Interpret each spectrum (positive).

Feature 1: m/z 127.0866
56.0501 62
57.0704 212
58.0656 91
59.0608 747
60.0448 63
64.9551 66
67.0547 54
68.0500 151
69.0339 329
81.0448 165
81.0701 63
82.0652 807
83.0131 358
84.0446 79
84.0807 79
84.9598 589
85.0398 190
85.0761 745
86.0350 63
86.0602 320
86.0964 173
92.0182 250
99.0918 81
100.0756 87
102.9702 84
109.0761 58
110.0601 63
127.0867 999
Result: The ion is C6H11N2O+. Eluted at 7.3 min.
Fragment ions: 127.0867 = precursor; 110.0601 = C6H8NO+ (loss of NH3); 109.0761 = C6H9N2+ (loss of H2O); 100.0756 = C5H10NO+ (loss of HCN); 99.0918 = C5H11N2+ (loss of CO); 86.0602 = C4H8NO+ (loss of C2H3N); 85.0761 = C4H9N2+ (loss of C2H2O); 85.0398 = C3H5N2O+ (loss of C3H6); 84.0807 = C5H10N+ (loss of HNCO); 84.0446 = C4H6NO+ (loss of C2H5N); 82.0652 = C5H8N+ (loss of CH3NO); 81.0448 = C4H5N2+ (loss of C2H6O); 69.0339 = C4H5O+ (loss of C2H6N2); 68.0500 = C4H6N+ (loss of C2H5NO); 67.0547 = C5H7+ (loss of CH4N2O); 60.0448 = C2H6NO+ (loss of C4H5N); 59.0608 = C2H7N2+ (loss of C4H4O); 58.0656 = C3H8N+ (loss of C3H3NO); 57.0704 = C4H9+ (loss of C2H2N2O); 56.0501 = C3H6N+ (loss of C3H5NO)

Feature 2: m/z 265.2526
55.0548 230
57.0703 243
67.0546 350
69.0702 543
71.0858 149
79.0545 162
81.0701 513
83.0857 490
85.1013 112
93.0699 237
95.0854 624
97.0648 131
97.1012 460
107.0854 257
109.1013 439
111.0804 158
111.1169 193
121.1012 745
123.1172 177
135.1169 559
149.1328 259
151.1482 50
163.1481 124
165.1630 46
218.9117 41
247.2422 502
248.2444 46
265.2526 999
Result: C18H34O2, seen as [M+H-H2O]+: FA 18:1. Double-bond position and branching are not determined. (fatty acid). Eluted at 7.3 min.
Fragment ions: 265.2526 = precursor; 247.2422 = C18H31+ (loss of H2O); 165.1630 = C12H21+; 163.1481 = C12H19+; 151.1482 = C11H19+; 149.1328 = C11H17+; 135.1169 = C10H15+; 123.1172 = C9H15+; 121.1012 = C9H13+; 111.1169 = C8H15+; 111.0804 = C7H11O+; 109.1013 = C8H13+; 107.0854 = C8H11+; 97.1012 = C7H13+; 97.0648 = C6H9O+; 95.0854 = C7H11+; 93.0699 = C7H9+; 85.1013 = C6H13+; 83.0857 = C6H11+; 81.0701 = C6H9+; 79.0545 = C6H7+; 71.0858 = C5H11+; 69.0702 = C5H9+; 67.0546 = C5H7+; 57.0703 = C4H9+; 55.0548 = C4H7+

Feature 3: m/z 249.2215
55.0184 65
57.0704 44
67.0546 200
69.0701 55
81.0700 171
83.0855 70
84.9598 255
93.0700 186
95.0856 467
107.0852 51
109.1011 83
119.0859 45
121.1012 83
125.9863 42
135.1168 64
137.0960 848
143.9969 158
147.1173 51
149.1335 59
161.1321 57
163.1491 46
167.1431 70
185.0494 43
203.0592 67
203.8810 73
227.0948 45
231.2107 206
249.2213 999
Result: The ion is C17H29O+. Eluted at 7.4 min.
Fragment ions: 249.2213 = precursor; 231.2107 = C17H27+ (loss of H2O); 167.1431 = C11H19O+ (loss of C6H10); 163.1491 = C12H19+ (loss of C5H10O); 161.1321 = C12H17+ (loss of C5H12O); 149.1335 = C11H17+; 147.1173 = C11H15+; 137.0960 = C9H13O+; 135.1168 = C10H15+; 121.1012 = C9H13+; 119.0859 = C9H11+; 109.1011 = C8H13+; 107.0852 = C8H11+; 95.0856 = C7H11+; 93.0700 = C7H9+; 83.0855 = C6H11+; 81.0700 = C6H9+; 69.0701 = C5H9+; 67.0546 = C5H7+; 57.0704 = C4H9+; 55.0184 = C3H3O+

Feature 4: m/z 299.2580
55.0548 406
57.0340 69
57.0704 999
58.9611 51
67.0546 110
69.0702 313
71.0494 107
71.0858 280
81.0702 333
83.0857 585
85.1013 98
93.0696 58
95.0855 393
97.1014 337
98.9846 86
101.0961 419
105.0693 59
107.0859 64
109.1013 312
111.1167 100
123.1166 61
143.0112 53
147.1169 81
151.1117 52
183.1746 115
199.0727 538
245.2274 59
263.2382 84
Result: The ion is C18H35O3+. Eluted at 7.4 min.
Fragment ions: 263.2382 = C18H31O+ (loss of 2 H2O); 245.2274 = C18H29+ (loss of 3 H2O); 183.1746 = C12H23O+; 151.1117 = C10H15O+; 147.1169 = C11H15+; 123.1166 = C9H15+; 111.1167 = C8H15+; 109.1013 = C8H13+; 107.0859 = C8H11+; 105.0693 = C8H9+; 101.0961 = C6H13O+; 97.1014 = C7H13+; 95.0855 = C7H11+; 93.0696 = C7H9+; 85.1013 = C6H13+; 83.0857 = C6H11+; 81.0702 = C6H9+; 71.0858 = C5H11+; 71.0494 = C4H7O+; 69.0702 = C5H9+; 67.0546 = C5H7+; 57.0704 = C4H9+; 57.0340 = C3H5O+; 55.0548 = C4H7+
Candidates, with the chance of each: FA 18:1+1O, CCCCCCCCC1OC1CCCCCCCC(=O)O as [M+H]+, p=0.20; 2-[(Z)-1-hydroxynon-1-enyl]-5-pentyloxolan-3-ol, CCCCCCCC=C(O)C1OC(CCCCC)CC1O as [M+H]+, p=0.05; 6,7-dihydroxyoctadecanoic acid, CCCCCCCCCCCC(O)C(O)CCCCC(=O)O as [M+H-H2O]+, p=0.05; 10-Oxooctadecanoic acid, CCCCCCCCC(=O)CCCCCCCCC(=O)O as [M+H]+, p=0.05; other, p=0.65

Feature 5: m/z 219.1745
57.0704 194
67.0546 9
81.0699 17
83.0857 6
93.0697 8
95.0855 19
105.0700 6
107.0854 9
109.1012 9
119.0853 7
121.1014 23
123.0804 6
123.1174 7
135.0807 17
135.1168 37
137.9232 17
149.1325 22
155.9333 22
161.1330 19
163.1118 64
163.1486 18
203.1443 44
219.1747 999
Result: The ion is C15H23O+. Eluted at 7.4 min.
Fragment ions: 219.1747 = precursor; 163.1486 = C12H19+ (loss of C3H4O); 163.1118 = C11H15O+ (loss of C4H8); 161.1330 = C12H17+ (loss of C3H6O); 149.1325 = C11H17+ (loss of C4H6O); 135.1168 = C10H15+ (loss of C5H8O); 135.0807 = C9H11O+ (loss of C6H12); 121.1014 = C9H13+ (loss of C6H10O); 109.1012 = C8H13+; 107.0854 = C8H11+; 95.0855 = C7H11+; 93.0697 = C7H9+; 81.0699 = C6H9+; 67.0546 = C5H7+; 57.0704 = C4H9+
Candidates, with the chance of each: C=C1C=C(C(C)(C)C)C(=O)C(C(C)(C)C)=C1 as [M+H]+, p=0.16; 3,5-Di-tert-butyl-4-hydroxybenzyl alcohol, CC(C)(C)c1cc(CO)cc(C(C)(C)C)c1O as [M+H-H2O]+, p=0.11; 3,5-Di-tert-butylbenzaldehyde, CC(C)(C)c1cc(C=O)cc(C(C)(C)C)c1 as [M+H]+, p=0.09; other, p=0.64

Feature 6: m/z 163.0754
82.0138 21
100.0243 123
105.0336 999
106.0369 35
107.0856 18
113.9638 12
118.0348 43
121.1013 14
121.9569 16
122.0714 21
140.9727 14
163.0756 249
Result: The ion is C10H11O2+. Eluted at 7.4 min.
Fragment ions: 163.0756 = precursor; 105.0336 = C7H5O+ (loss of C3H6O)
Candidates, with the chance of each: Benzoylacetone, CC(=O)CC(=O)c1ccccc1 as [M+H]+, p=0.30; Allyl benzoate, C=CCOC(=O)c1ccccc1 as [M+H]+, p=0.07; 3-hydroxypropyl benzoate, O=C(OCCCO)c1ccccc1 as [M+H-H2O]+, p=0.05; 2-hydroxypropyl benzoate, CC(O)COC(=O)c1ccccc1 as [M+H-H2O]+, p=0.04; other, p=0.54

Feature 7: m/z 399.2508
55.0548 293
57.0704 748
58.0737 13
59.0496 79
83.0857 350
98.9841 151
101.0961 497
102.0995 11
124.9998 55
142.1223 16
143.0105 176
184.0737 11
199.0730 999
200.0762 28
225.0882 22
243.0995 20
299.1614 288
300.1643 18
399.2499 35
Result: [M+H]+ of C18H39O7P: Tri(butoxyethyl)phosphate, CCCCOCCOP(=O)(OCCOCCCC)OCCOCCCC. Likely class: Organic phosphoric acids and derivatives. Eluted at 7.4 min.
Fragment ions: 399.2499 = precursor; 299.1614 = C12H28O6P+ (*OP(=O)(OCCOCCCC)OCCOCCCC); 199.0730 = C6H16O5P+; 143.0105 = C2H8O5P+; 124.9998 = C2H6O4P+; 101.0961 = C6H13O+ (*CCOCCCC); 98.9841 = H4O4P+; 83.0857 = C6H11+; 59.0496 = C3H7O+; 57.0704 = C4H9+ (*CCCC); 55.0548 = C4H7+
Candidates for C18H39O7P [M+H]+, with the chance of each: Tri(butoxyethyl)phosphate, CCCCOCCOP(=O)(OCCOCCCC)OCCOCCCC, p=0.97; other, p=0.03

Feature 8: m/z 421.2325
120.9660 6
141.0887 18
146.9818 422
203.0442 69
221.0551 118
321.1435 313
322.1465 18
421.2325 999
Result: Likely formula C18H39O7P ([M+Na]+, ion C18H39NaO7P+). Likely class: Organic phosphoric acids and derivatives. Eluted at 7.4 min.
Fragment ions: 421.2325 = precursor; 321.1435 = C12H27NaO6P+; 221.0551 = C6H15NaO5P+; 203.0442 = C6H13NaO4P+; 146.9818 = C2H5NaO4P+; 141.0887 = C6H14NaO2+
Candidates for C18H39O7P [M+Na]+, with the chance of each: Tri(butoxyethyl)phosphate, CCCCOCCOP(=O)(OCCOCCCC)OCCOCCCC, p=0.17; other, p=0.83

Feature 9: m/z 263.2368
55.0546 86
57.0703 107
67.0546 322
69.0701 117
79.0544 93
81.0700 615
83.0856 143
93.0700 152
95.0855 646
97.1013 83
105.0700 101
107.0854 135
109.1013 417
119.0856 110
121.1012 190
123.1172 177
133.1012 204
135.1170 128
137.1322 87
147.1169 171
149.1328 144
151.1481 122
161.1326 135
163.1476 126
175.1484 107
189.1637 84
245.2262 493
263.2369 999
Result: The ion is C18H31O+. Likely class: Fatty Acyls. Eluted at 7.4 min.
Fragment ions: 263.2369 = precursor; 245.2262 = C18H29+ (loss of H2O); 189.1637 = C14H21+ (loss of C4H10O); 175.1484 = C13H19+ (loss of C5H12O); 163.1476 = C12H19+; 161.1326 = C12H17+; 151.1481 = C11H19+; 149.1328 = C11H17+; 147.1169 = C11H15+; 137.1322 = C10H17+; 135.1170 = C10H15+; 133.1012 = C10H13+; 123.1172 = C9H15+; 121.1012 = C9H13+; 119.0856 = C9H11+; 109.1013 = C8H13+; 107.0854 = C8H11+; 105.0700 = C8H9+; 97.1013 = C7H13+; 95.0855 = C7H11+; 93.0700 = C7H9+; 83.0856 = C6H11+; 81.0700 = C6H9+; 79.0544 = C6H7+; 69.0701 = C5H9+; 67.0546 = C5H7+; 57.0703 = C4H9+; 55.0546 = C4H7+

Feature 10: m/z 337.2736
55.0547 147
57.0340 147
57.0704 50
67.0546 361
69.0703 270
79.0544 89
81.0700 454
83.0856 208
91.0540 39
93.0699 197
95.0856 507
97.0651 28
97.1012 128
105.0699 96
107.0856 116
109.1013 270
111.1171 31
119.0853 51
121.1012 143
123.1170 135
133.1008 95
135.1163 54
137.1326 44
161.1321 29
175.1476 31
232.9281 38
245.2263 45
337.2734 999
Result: The ion is C21H37O3+. Eluted at 7.4 min.
Fragment ions: 337.2734 = precursor; 245.2263 = C18H29+ (loss of C3H8O3); 175.1476 = C13H19+; 161.1321 = C12H17+; 137.1326 = C10H17+; 135.1163 = C10H15+; 133.1008 = C10H13+; 123.1170 = C9H15+; 121.1012 = C9H13+; 119.0853 = C9H11+; 111.1171 = C8H15+; 109.1013 = C8H13+; 107.0856 = C8H11+; 105.0699 = C8H9+; 97.1012 = C7H13+; 97.0651 = C6H9O+; 95.0856 = C7H11+; 93.0699 = C7H9+; 91.0540 = C7H7+; 83.0856 = C6H11+; 81.0700 = C6H9+; 79.0544 = C6H7+; 69.0703 = C5H9+; 67.0546 = C5H7+; 57.0704 = C4H9+; 57.0340 = C3H5O+; 55.0547 = C4H7+

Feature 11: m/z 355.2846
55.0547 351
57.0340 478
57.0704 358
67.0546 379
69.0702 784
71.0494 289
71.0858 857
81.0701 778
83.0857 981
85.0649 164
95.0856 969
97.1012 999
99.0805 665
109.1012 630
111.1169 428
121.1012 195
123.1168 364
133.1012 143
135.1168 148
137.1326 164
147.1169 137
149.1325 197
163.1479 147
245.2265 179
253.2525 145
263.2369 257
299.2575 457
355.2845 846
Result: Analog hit: MG 16:1 | [M+H-H2O]+ | delta +44.0262 | +C2H4O. (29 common, 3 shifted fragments) Ion formula C21H39O4+. Treat the relationship as a lead only. Eluted at 7.4 min.
Fragment ions: 355.2845 = precursor; 263.2369 = C18H31O+ (loss of C3H8O3); 163.1479 = C12H19+; 149.1325 = C11H17+; 137.1326 = C10H17+; 135.1168 = C10H15+; 123.1168 = C9H15+; 121.1012 = C9H13+; 111.1169 = C8H15+; 109.1012 = C8H13+; 99.0805 = C6H11O+; 97.1012 = C7H13+; 95.0856 = C7H11+; 85.0649 = C5H9O+; 83.0857 = C6H11+; 81.0701 = C6H9+; 71.0858 = C5H11+; 71.0494 = C4H7O+; 69.0702 = C5H9+; 67.0546 = C5H7+; 57.0704 = C4H9+; 57.0340 = C3H5O+; 55.0547 = C4H7+

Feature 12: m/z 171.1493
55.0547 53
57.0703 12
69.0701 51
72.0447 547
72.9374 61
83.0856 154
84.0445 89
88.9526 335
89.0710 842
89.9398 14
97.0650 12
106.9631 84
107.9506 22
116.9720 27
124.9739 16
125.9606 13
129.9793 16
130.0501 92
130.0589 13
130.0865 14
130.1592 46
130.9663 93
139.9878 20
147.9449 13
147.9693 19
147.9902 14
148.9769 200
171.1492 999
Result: The ion is C9H19N2O+. Eluted at 7.5 min.
Fragment ions: 171.1492 = precursor; 89.0710 = C3H9N2O+ (loss of C6H10); 84.0445 = C4H6NO+ (loss of C5H13N); 83.0856 = C6H11+ (loss of C3H8N2O); 72.0447 = C3H6NO+ (loss of C6H13N); 69.0701 = C5H9+; 55.0547 = C4H7+
Candidates for C9H18N2O [M+H]+, with the chance of each: 3-Cyclohexyl-1,1-dimethylurea, CN(C)C(=O)NC1CCCCC1, p=0.38; other, p=0.62

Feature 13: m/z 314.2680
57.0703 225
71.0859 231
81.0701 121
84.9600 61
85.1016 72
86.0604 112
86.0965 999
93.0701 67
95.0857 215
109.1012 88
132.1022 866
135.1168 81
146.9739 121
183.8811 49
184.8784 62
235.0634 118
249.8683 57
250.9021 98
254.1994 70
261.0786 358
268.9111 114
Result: Likely formula C18H35NO3 ([M+H]+, ion C18H36NO3+). Likely class: Carboxylic acids and derivatives. Eluted at 7.6 min.
Fragment ions: 135.1168 = C10H15+; 132.1022 = C6H14NO2+; 109.1012 = C8H13+; 95.0857 = C7H11+; 93.0701 = C7H9+; 86.0965 = C5H12N+; 86.0604 = C4H8NO+; 85.1016 = C6H13+; 81.0701 = C6H9+; 71.0859 = C5H11+; 57.0703 = C4H9+
Candidates for C18H35NO3 [M+H]+, with the chance of each: 2-(dodecanoylamino)-4-methylpentanoic acid, CCCCCCCCCCCC(=O)NC(CC(C)C)C(=O)O, p=0.30; other, p=0.70

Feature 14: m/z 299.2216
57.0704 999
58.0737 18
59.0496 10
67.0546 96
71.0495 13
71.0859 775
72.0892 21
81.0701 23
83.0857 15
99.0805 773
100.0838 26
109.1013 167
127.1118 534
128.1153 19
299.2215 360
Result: Ion C17H31O4+; neutral C17H30O4, RDBE 3; structure open. Eluted at 7.6 min.
Fragment ions: 299.2215 = precursor; 127.1118 = C8H15O+; 109.1013 = C8H13+; 99.0805 = C6H11O+; 71.0859 = C5H11+; 67.0546 = C5H7+; 57.0704 = C4H9+

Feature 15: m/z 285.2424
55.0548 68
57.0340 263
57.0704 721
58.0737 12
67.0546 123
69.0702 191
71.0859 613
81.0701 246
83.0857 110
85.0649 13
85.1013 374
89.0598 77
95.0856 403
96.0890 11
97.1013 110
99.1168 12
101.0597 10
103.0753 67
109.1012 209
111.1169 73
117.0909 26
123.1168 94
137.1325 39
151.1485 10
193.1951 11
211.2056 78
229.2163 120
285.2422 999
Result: The ion is C17H33O3+. Likely class: Glycerolipids. Eluted at 7.6 min.
Fragment ions: 285.2422 = precursor; 229.2163 = C14H29O2+ (loss of C3H4O); 211.2056 = C14H27O+ (loss of C3H6O2); 137.1325 = C10H17+; 123.1168 = C9H15+; 111.1169 = C8H15+; 109.1012 = C8H13+; 103.0753 = C5H11O2+; 97.1013 = C7H13+; 95.0856 = C7H11+; 85.1013 = C6H13+; 83.0857 = C6H11+; 81.0701 = C6H9+; 71.0859 = C5H11+; 69.0702 = C5H9+; 67.0546 = C5H7+; 57.0704 = C4H9+; 57.0340 = C3H5O+; 55.0548 = C4H7+

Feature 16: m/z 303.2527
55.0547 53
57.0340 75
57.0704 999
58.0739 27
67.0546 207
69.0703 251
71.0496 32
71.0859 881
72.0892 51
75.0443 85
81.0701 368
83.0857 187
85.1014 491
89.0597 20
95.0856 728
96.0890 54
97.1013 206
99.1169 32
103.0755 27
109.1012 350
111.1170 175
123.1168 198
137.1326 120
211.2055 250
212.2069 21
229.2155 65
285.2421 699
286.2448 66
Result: C17H34O4, seen as [M+H]+: MG 14:0. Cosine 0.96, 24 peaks. Eluted at 7.6 min.
Fragment ions: 285.2421 = C17H33O3+ (loss of H2O); 229.2155 = C14H29O2+ (loss of C3H6O2); 211.2055 = C14H27O+ (loss of C3H8O3); 137.1326 = C10H17+; 123.1168 = C9H15+; 111.1170 = C8H15+; 109.1012 = C8H13+; 103.0755 = C5H11O2+; 99.1169 = C7H15+; 97.1013 = C7H13+; 95.0856 = C7H11+; 85.1014 = C6H13+; 83.0857 = C6H11+; 81.0701 = C6H9+; 75.0443 = C3H7O2+; 71.0859 = C5H11+; 69.0703 = C5H9+; 67.0546 = C5H7+; 57.0704 = C4H9+; 57.0340 = C3H5O+; 55.0547 = C4H7+

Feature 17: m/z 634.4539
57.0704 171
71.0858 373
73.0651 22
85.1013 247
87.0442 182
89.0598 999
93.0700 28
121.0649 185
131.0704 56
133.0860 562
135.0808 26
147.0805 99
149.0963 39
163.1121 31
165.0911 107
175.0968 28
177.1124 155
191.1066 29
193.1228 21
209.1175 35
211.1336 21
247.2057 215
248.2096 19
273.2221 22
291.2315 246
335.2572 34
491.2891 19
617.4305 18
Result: Neutral formula C33H60O10 ([M+NH4]+); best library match Nonoxynol-9, SMILES CCCCCCCCCc1ccc(OCCOCCOCCOCCOCCOCCOCCOCCOCCO)cc1. Isomers are not excluded. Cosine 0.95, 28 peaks. Eluted at 7.7 min.
Fragment ions: 335.2572 = C21H35O3+ (*CCOCCOCCOc1ccc(CCCCCCCCC)cc1); 291.2315 = C19H31O2+ (*CCOCCOc1ccc(CCCCCCCCC)cc1); 273.2221 = C19H29O+; 247.2057 = C17H27O+ (*CCOc1ccc(CCCCCCCCC)cc1); 211.1336 = C12H19O3+; 209.1175 = C12H17O3+; 193.1228 = C12H17O2+; 191.1066 = C12H15O2+; 177.1124 = C8H17O4+ (*CCOCCOCCOCCO); 175.0968 = C8H15O4+; 165.0911 = C10H13O2+; 163.1121 = C11H15O+; 149.0963 = C10H13O+; 147.0805 = C10H11O+; 135.0808 = C9H11O+; 133.0860 = C6H13O3+ (*CCOCCOCCO); 131.0704 = C6H11O3+; 121.0649 = C8H9O+; 93.0700 = C7H9+; 89.0598 = C4H9O2+ (*CCOCCO); 87.0442 = C4H7O2+; 85.1013 = C6H13+ (*CCCCCC); 71.0858 = C5H11+ (*CCCCC); 57.0704 = C4H9+ (*CCCC)

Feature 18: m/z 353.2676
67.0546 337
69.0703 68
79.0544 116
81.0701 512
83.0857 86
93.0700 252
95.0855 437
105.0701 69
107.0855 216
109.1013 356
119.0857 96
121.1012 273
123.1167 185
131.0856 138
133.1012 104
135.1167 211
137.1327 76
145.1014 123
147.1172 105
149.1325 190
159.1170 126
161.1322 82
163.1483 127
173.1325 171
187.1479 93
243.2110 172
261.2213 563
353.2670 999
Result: Lipid MG 18:3 (C21H36O4, [M+H]+); chains and positions are not fixed. Eluted at 7.7 min.
Fragment ions: 353.2670 = precursor; 261.2213 = C18H29O+ (loss of C3H8O3); 243.2110 = C18H27+; 187.1479 = C14H19+; 173.1325 = C13H17+; 163.1483 = C12H19+; 161.1322 = C12H17+; 159.1170 = C12H15+; 149.1325 = C11H17+; 147.1172 = C11H15+; 145.1014 = C11H13+; 137.1327 = C10H17+; 135.1167 = C10H15+; 133.1012 = C10H13+; 131.0856 = C10H11+; 123.1167 = C9H15+; 121.1012 = C9H13+; 119.0857 = C9H11+; 109.1013 = C8H13+; 107.0855 = C8H11+; 105.0701 = C8H9+; 95.0855 = C7H11+; 93.0700 = C7H9+; 83.0857 = C6H11+; 81.0701 = C6H9+; 79.0544 = C6H7+; 69.0703 = C5H9+; 67.0546 = C5H7+

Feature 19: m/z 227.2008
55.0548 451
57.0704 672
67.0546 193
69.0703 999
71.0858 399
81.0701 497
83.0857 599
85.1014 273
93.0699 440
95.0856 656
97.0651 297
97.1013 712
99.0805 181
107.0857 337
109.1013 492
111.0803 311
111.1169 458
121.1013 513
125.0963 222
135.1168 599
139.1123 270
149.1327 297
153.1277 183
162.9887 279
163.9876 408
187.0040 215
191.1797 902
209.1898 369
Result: The ion is C14H27O2+. Eluted at 7.7 min.
Fragment ions: 209.1898 = C14H25O+ (loss of H2O); 191.1797 = C14H23+ (loss of 2 H2O); 153.1277 = C10H17O+ (loss of C4H10O); 149.1327 = C11H17+ (loss of C3H10O2); 139.1123 = C9H15O+ (loss of C5H12O); 125.0963 = C8H13O+; 121.1013 = C9H13+; 111.1169 = C8H15+; 111.0803 = C7H11O+; 109.1013 = C8H13+; 107.0857 = C8H11+; 99.0805 = C6H11O+; 97.1013 = C7H13+; 97.0651 = C6H9O+; 95.0856 = C7H11+; 93.0699 = C7H9+; 85.1014 = C6H13+; 83.0857 = C6H11+; 81.0701 = C6H9+; 71.0858 = C5H11+; 69.0703 = C5H9+; 67.0546 = C5H7+; 57.0704 = C4H9+; 55.0548 = C4H7+

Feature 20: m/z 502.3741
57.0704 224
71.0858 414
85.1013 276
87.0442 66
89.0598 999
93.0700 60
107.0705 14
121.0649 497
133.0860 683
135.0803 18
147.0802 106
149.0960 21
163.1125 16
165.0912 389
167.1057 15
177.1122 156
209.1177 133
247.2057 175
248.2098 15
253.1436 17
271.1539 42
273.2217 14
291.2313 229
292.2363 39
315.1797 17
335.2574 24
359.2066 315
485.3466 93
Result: The ion is C27H52NO7+. Likely class: Benzene and substituted derivatives. Eluted at 7.7 min.
Fragment ions: 485.3466 = C27H49O7+ (loss of NH3); 359.2066 = C18H31O7+; 271.1539 = C14H23O5+; 247.2057 = C17H27O+; 209.1177 = C12H17O3+; 165.0912 = C10H13O2+; 147.0802 = C10H11O+; 121.0649 = C8H9O+; 93.0700 = C7H9+; 87.0442 = C4H7O2+; 85.1013 = C6H13+; 71.0858 = C5H11+; 57.0704 = C4H9+

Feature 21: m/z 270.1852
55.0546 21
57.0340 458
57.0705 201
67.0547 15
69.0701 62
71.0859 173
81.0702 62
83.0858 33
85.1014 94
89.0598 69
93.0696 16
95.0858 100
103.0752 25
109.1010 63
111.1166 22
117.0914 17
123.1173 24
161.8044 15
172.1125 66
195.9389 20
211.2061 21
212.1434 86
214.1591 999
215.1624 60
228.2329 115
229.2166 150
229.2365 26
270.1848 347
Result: Likely formula C18H23NO ([M+H]+, ion C18H24NO+). Eluted at 7.7 min.
Fragment ions: 270.1848 = precursor; 214.1591 = C15H20N+ (loss of C3H4O); 212.1434 = C15H18N+ (loss of C3H6O); 172.1125 = C12H14N+ (loss of C6H10O); 109.1010 = C8H13+; 95.0858 = C7H11+; 85.1014 = C6H13+; 81.0702 = C6H9+; 71.0859 = C5H11+; 69.0701 = C5H9+; 57.0705 = C4H9+; 57.0340 = C3H5O+

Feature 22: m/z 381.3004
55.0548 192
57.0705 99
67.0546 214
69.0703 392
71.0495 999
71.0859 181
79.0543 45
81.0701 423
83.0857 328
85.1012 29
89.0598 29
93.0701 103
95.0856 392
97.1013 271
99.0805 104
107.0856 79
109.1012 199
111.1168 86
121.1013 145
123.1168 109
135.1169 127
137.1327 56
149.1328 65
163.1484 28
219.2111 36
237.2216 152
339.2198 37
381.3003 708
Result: The ion is C23H41O4+. Eluted at 7.8 min.
Fragment ions: 381.3003 = precursor; 237.2216 = C16H29O+; 149.1328 = C11H17+; 137.1327 = C10H17+; 135.1169 = C10H15+; 123.1168 = C9H15+; 121.1013 = C9H13+; 111.1168 = C8H15+; 109.1012 = C8H13+; 107.0856 = C8H11+; 99.0805 = C6H11O+; 97.1013 = C7H13+; 95.0856 = C7H11+; 93.0701 = C7H9+; 83.0857 = C6H11+; 81.0701 = C6H9+; 79.0543 = C6H7+; 71.0859 = C5H11+; 71.0495 = C4H7O+; 69.0703 = C5H9+; 67.0546 = C5H7+; 57.0705 = C4H9+; 55.0548 = C4H7+

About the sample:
Species: Escherichia coli
Mass spectrometer: Q Exactive
Preparation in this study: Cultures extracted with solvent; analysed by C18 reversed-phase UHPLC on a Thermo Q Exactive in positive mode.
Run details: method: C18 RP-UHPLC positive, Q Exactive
Study: cheese cultures - Jan 2018
Tags: cheese, bacteria, fungi, untargeted
MassIVE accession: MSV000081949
